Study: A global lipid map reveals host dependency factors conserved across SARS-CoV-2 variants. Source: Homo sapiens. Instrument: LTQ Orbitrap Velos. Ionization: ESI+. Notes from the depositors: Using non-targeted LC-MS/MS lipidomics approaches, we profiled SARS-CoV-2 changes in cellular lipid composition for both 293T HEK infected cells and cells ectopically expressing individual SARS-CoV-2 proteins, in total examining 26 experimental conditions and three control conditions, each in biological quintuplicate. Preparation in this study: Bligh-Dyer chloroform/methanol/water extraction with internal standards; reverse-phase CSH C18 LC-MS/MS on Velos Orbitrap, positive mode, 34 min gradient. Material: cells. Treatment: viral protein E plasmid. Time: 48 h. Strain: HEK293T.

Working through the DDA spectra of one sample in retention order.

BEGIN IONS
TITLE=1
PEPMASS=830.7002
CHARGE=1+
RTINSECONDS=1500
184.0738 100 C5H15NO4P+
185.0774 7
167.9801 3
125.0001 2
END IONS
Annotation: ether phosphatidylcholine; PC O-40:1; C48H96NO7P; [M+H]+. Sum composition; the individual chains are not resolved.

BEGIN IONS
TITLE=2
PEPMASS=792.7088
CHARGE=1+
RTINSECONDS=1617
521.4948 100 C34H65O3+
549.5106 69
577.5411 47
519.4388 31
547.4741 29 C35H63O4+
495.4734 22
493.4410 21
551.5320 19
523.4722 17 C33H63O4+
535.4645 9
575.5244 9 C34H71O6+
525.5513 8
775.7363 6
774.9634 3
313.2943 3
507.4276 2
792.7079 2 C49H94NO6+ precursor
END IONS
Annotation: [M+NH4]+ of TG 46:2, C49H90O6 (rule-based lipid annotation). Only the total of carbons and double bonds is known.

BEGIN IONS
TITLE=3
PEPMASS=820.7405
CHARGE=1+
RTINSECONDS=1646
549.4891 100 C35H65O4+
547.4735 64 C35H63O4+
521.4578 39 C33H61O4+
575.5050 38 C37H67O4+
523.4731 33 C33H63O4+
577.5206 28 C37H69O4+
268.3007 28 C18H38N+
95.0857 28 C7H11+
313.2746 19 C19H37O3+
109.1015 19 C8H13+
121.1015 18 C9H13+
135.1172 18 C10H15+
237.2220 15 C16H29O+
123.1172 14 C9H15+
219.2113 13 C16H27+
239.2377 12 C16H31O+
97.1014 11 C7H13+
269.3039 10
311.2590 10 C19H35O3+
211.2061 9 C14H27O+
339.2900 9 C21H39O3+
137.1329 9 C10H17+
END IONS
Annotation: Composition C51H98NO6+; not identified further. Likely class: Glycerolipids. Estimated probability 1.00.

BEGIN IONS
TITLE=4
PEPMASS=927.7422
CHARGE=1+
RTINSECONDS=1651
927.7437 100 C59H100NaO6+ precursor
671.5026 14 C43H68NaO4+
577.5204 13 C37H69O4+
645.4870 12
599.5026 11 C37H68NaO4+
351.2303 8 C22H32NaO2+
649.5203 6
623.5047 6 C41H67O4+
103.0812 4
95.0858 2 C7H11+
109.1014 1 C8H13+
265.2537 1 C18H33O+
239.2373 1 C16H31O+
103.0880 1
643.4707 1 C41H64NaO4+
135.1171 1 C10H15+
97.1014 1 C7H13+
93.0699 1 C7H9+
123.1168 1 C9H15+
131.0855 1 C10H11+
91.0546 1 C7H7+
121.1017 1
END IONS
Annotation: Tentative composition C59H100NaO6+.

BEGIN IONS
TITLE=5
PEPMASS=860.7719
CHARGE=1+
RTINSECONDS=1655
561.4992 100
589.5397 96 C35H73O6+
575.5013 91
843.7515 35
563.5174 18
587.4919 14 C37H65NO4+•
605.5701 14
603.5040 12
601.5374 10
547.5065 6
591.5414 5
573.4829 4
588.9183 4
825.8080 4
842.9178 4
559.4896 3
549.4575 3
615.5414 3
577.5015 3
END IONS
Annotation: Composition C54H102NO6+; not identified further. Likely class: Glycerolipids. Estimated probability 1.00.

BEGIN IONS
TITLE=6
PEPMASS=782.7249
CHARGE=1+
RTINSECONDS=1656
509.4578 100 C32H61O4+
537.4891 81 C34H65O4+
523.4731 75 C33H63O4+
95.0857 27 C7H11+
109.1015 21 C8H13+
495.4419 20 C31H59O4+
239.2378 16 C16H31O+
211.2064 16 C14H27O+
225.2220 14 C15H29O+
123.1172 11 C9H15+
551.5048 11 C35H67O4+
146.9822 10
565.5190 10 C36H69O4+
97.1013 8 C7H13+
599.5042 6
137.1329 6 C10H17+
481.4259 5 C30H57O4+
111.1170 5 C8H15+
577.5194 5
151.1488 4
183.1751 3
125.1330 3
END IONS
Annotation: Level 3: TG 45:0 | C48H92O6 | [M+NH4]+.

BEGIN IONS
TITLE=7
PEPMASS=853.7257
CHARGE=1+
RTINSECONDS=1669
853.7275 100 C53H98NaO6+ precursor
571.4711 12 C35H64NaO4+
549.4890 12 C35H65O4+
597.4866 7 C37H66NaO4+
577.5203 7 C37H69O4+
575.5047 7 C37H67O4+
599.5022 7 C37H68NaO4+
94.8590 5
625.5180 3 C39H70NaO4+
603.5363 2 C39H71O4+
265.2531 2 C18H33O+
550.4919 1
95.0876 1
572.4734 1
598.4912 1
94.9705 1
237.2220 1 C16H29O+
109.1035 1
576.5090 1
600.5063 1
239.2376 1 C16H31O+
578.5238 1
END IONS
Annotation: Ion C53H98NaO6+, likely [M+Na]+ of C53H98O6; structure open. Likely class: Glycerolipids. Estimated probability 0.95.

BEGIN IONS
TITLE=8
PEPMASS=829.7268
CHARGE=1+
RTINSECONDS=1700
829.7275 100 C51H98NaO6+ precursor
551.5046 26 C35H67O4+
573.4865 21 C35H66NaO4+
523.4730 6 C33H63O4+
579.5357 4 C37H71O4+
545.4551 4 C33H62NaO4+
601.5182 3 C37H70NaO4+
239.2373 3 C16H31O+
570.5482 2
95.0874 2
109.1032 1
552.5090 1
123.1190 1
574.4901 1
137.1349 1
97.1031 1
END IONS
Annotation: Tentative composition C51H98NaO6+.

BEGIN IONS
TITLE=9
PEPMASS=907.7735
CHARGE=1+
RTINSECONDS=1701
907.7740 100 C57H104NaO6+ precursor
625.5176 16 C39H70NaO4+
603.5357 13
100.8643 5
623.5015 4 C39H68NaO4+
651.5338 3 C41H72NaO4+
601.5199 3
627.5331 3 C39H72NaO4+
605.5507 3
577.5196 2
599.5022 2 C37H68NaO4+
629.5511 2
265.2531 2 C18H33O+
95.0875 1
597.4860 1 C37H66NaO4+
653.5488 1 C41H74NaO4+
109.1034 1
575.5028 1
135.1194 1
121.1035 1
END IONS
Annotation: Tentative composition C57H104NaO6+.

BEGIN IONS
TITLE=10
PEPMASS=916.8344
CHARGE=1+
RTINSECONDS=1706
617.6106 100
603.6091 57 C41H79O2+
900.0366 29
589.5814 15
631.6035 12 C42H79O3+
899.4273 7
618.2673 4
634.6174 4
633.4526 4
645.7127 2
629.7416 2
575.6119 2
881.9610 2
END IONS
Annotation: Composition C58H110NO6+; not identified further. Likely class: Glycerolipids. Estimated probability 0.96.

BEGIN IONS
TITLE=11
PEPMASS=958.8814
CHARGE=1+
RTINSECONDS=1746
659.6209 100 C40H83O6+
603.5594 40 C39H73NO3+•
941.8535 37 C61H113O6+ loss of NH3
631.5822 24
575.5015 16
687.6193 15 C44H81NO4+•
685.6460 12
577.4938 9
657.6115 6
605.4426 4
923.8925 3
940.6846 3
661.6437 2
END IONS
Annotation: Composition C61H116NO6+; not identified further. Likely class: Glycerolipids. Estimated probability 0.99.
